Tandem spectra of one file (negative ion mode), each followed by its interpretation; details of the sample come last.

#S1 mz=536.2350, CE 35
107.9966; 17.4 [C4N2O2-•]
201.0665; 19.8 [C11H9N2O2-]
240.1344; 32.8 [C11H18N3O3-]
368.9743; 23.1
436.4131; 19.1
460.2181; 100.0 [C22H30N5O6-]
472.6873; 19.2
490.2292; 97.6 [C23H32N5O7-]
-> The ion is C24H34N5O9-. (p = 1.00). Observed at 1.7 min.

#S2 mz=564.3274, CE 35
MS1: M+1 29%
88.0508; 9.1
132.1726; 8.1
145.0227; 7.9
214.9222; 7.9
250.9741; 7.9
279.2318; 100.0 [C18H31O2-]
504.3081; 87.5 [C25H47NO7P-]
541.2480; 9.4
-> Fragments are those of a lysophosphatidylcholine. Mass fits LPC 18:2, C26H50NO7P, as [M+HCOO]-. The chain is known only by its carbons and double bonds. Observed at 2.2 min.

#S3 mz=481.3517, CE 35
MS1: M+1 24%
93.8858; 7.8
116.9176; 7.4
123.0805; 13.0 [C8H11O-]
136.0522; 12.7 [C8H8O2-•]
145.0499; 10.8 [C6H9O4-]
151.0756; 100.0 [C9H11O2-]
169.0858; 9.3 [C9H13O3-]
236.0040; 8.1
377.7258; 9.9
419.3507; 35.3 [C27H47O3-]
437.3607; 26.0 [C27H49O4-]
481.3513; 47.2 [C28H49O6- precursor]
-> Ion C28H49O6-, likely [M-H]- of C28H50O6; structure open. (p = 0.72). Observed at 2.2 min.

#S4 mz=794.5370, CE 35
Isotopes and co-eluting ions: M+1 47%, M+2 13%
129.1027; 1.4
207.1492; 3.9
225.1597; 1.2
242.1861; 4.5 [C12H24N3O2-]
295.2122; 3.0
313.2229; 3.4
337.2593; 4.4 [C18H33N4O2-]
355.2698; 3.7
539.3904; 12.6 [C27H51N6O5-]
581.4369; 4.9
748.5306; 100.0 [C39H70N7O7-]
-> The ion is C40H72N7O9-. (p = 0.98). Observed at 2.2 min.

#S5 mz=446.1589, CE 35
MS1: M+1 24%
149.0238; 4.4 [C8H5O3-]
182.0006; 12.5
227.0574; 3.9
236.0703; 6.9 [C15H10NO2-]
262.0497; 86.2
280.0602; 17.6 [C16H10NO4-]
296.1276; 22.0 [C18H18NO3-]
331.0238; 6.3
364.1176; 7.2 [C21H18NO5-]
382.1427; 9.7 [C25H20NO3-]
400.0938; 100.0 [C24H16O6-•]
400.1537; 28.3 [C25H22NO4-]
428.1476; 14.9 [C26H22NO5-]
446.1590; 35.0 [C26H24NO6- precursor]
-> Best ion formula, uncertain: C26H24NO6-. (p = 0.55). Observed at 1.9 min.

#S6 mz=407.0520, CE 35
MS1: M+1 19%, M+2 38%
68.9953; 2.9
112.9850; 7.2
119.0494; 5.5 [C8H7O-]
138.9949; 13.3 [C7H4ClO-]
163.0392; 32.4 [C9H7O3-]
166.9896; 14.5 [C8H4ClO2-]
181.0495; 9.4 [C9H9O4-]
195.0652; 8.1 [C10H11O4-]
210.9793; 100.0 [C9H4ClO4-]
317.2484; 3.3
342.9781; 2.8
361.2376; 9.0
363.2891; 2.5
391.8795; 2.7
-> Ion C19H16ClO8-, likely [M-H]- of C19H17ClO8; structure open. (p = 0.97). Observed at 1.7 min.
Chance of each structure for C19H17ClO8 [M-H]-: Chloroatranorin, COC(=O)c1c(C)cc(OC(=O)c2c(C)c(Cl)c(O)c(C=O)c2O)c(C)c1O 0.30; none of these 0.70

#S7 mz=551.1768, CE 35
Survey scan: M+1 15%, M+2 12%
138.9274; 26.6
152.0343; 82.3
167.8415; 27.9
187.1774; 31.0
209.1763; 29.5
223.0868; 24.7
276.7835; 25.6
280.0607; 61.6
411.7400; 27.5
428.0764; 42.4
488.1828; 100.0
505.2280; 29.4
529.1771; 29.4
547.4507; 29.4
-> Unknown. Observed at 1.7 min.

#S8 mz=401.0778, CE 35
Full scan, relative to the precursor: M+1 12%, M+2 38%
260.0231; 4.8 [C14H9ClO3-•]
264.0178; 5.4 [C13H9ClO4-•]
276.0173; 3.7 [C14H9ClO4-•]
288.0179; 7.8 [C15H9ClO4-•]
293.1159; 5.1 [C19H17O3-]
297.1113; 4.0 [C18H17O4-]
304.0123; 6.5 [C15H9ClO5-•]
329.0929; 6.5 [C19H18ClO3-]
332.0070; 14.3 [C16H9ClO6-•]
337.1062; 7.8 [C20H17O5-]
357.0876; 5.1 [C20H18ClO4-]
365.1002; 5.0 [C21H17O6-]
373.0830; 4.1 [C20H18ClO5-]
401.0771; 100.0 [C21H18ClO6- precursor]
-> Ion C21H18ClO6-, likely [M-H]- of C21H19ClO6; structure open. (p = 0.98). Observed at 1.7 min.

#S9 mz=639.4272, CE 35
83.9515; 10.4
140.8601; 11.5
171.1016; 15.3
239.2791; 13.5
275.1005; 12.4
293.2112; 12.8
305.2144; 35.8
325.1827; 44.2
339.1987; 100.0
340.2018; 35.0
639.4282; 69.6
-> Unassigned. Observed at 2.0 min.

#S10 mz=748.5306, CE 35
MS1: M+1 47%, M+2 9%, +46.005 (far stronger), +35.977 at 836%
195.1374; 2.1 [C12H19O2-]
207.1491; 4.5 [C12H19N2O-]
220.1613; 2.2
242.1856; 5.0 [C12H24N3O2-]
295.2125; 2.7 [C15H27N4O2-]
313.2234; 4.3 [C15H29N4O3-]
344.8438; 2.3
355.2694; 3.8 [C18H35N4O3-]
383.1690; 2.1 [C18H21N7O3-•]
491.2411; 2.1
539.3902; 14.5 [C27H51N6O5-]
581.4364; 4.9 [C30H57N6O5-]
673.4784; 2.5
748.5309; 100.0 [C39H70N7O7- precursor]
-> Ion C39H70N7O7-, likely [M-H]- of C39H71N7O7; structure open. Another ion of the same compound would help confirm this. (p = 0.92). Observed at 2.2 min.

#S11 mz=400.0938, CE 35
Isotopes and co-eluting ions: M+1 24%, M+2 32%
182.0004; 18.3 [C8H5ClNO2-]
184.0162; 4.3 [C8H7ClNO2-]
287.0342; 3.1 [C15H10ClNO3-•]
293.1165; 3.0 [C19H17O3-]
295.0462; 4.7 [C16H9NO5-•]
296.1270; 2.6 [C18H18NO3-]
321.0621; 2.9
330.0160; 2.9 [C16H9ClNO5-]
331.0238; 6.1 [C16H10ClNO5-•]
332.1050; 3.4
336.1219; 3.4 [C20H18NO4-]
356.1049; 3.6 [C20H19ClNO3-]
364.1177; 5.2 [C21H18NO5-]
400.0939; 100.0 [C21H19ClNO5- precursor]
-> Ion C21H19ClNO5-, likely [M-H]- of C21H20ClNO5; structure open. (p = 0.98). Observed at 2.0 min.

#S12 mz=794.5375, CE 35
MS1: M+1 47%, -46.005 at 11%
129.1024; 1.5
200.1392; 1.3
207.1490; 3.1
225.1598; 1.7
242.1860; 3.0
295.2121; 2.7
313.2232; 3.5
337.2589; 3.7
355.2696; 3.9
522.3640; 1.2
539.3906; 12.0 [C27H51N6O5-]
581.4371; 4.4 [C30H57N6O5-]
748.5312; 100.0 [C39H70N7O7-]
-> The ion is C40H72N7O9-. Likely class: Carboxylic acids and derivatives. (p = 0.98). Observed at 2.1 min.

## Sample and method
Organism: Homo sapiens
Mass spectrometer: Obitrap ID-X Tribrid
Time: 872 days post-mortem
Material: tibial bone
Decomposition stage: Skeletonised
Clinical group: deceased body donor
Method: HILIC, negative ESI, metabolomics
Project: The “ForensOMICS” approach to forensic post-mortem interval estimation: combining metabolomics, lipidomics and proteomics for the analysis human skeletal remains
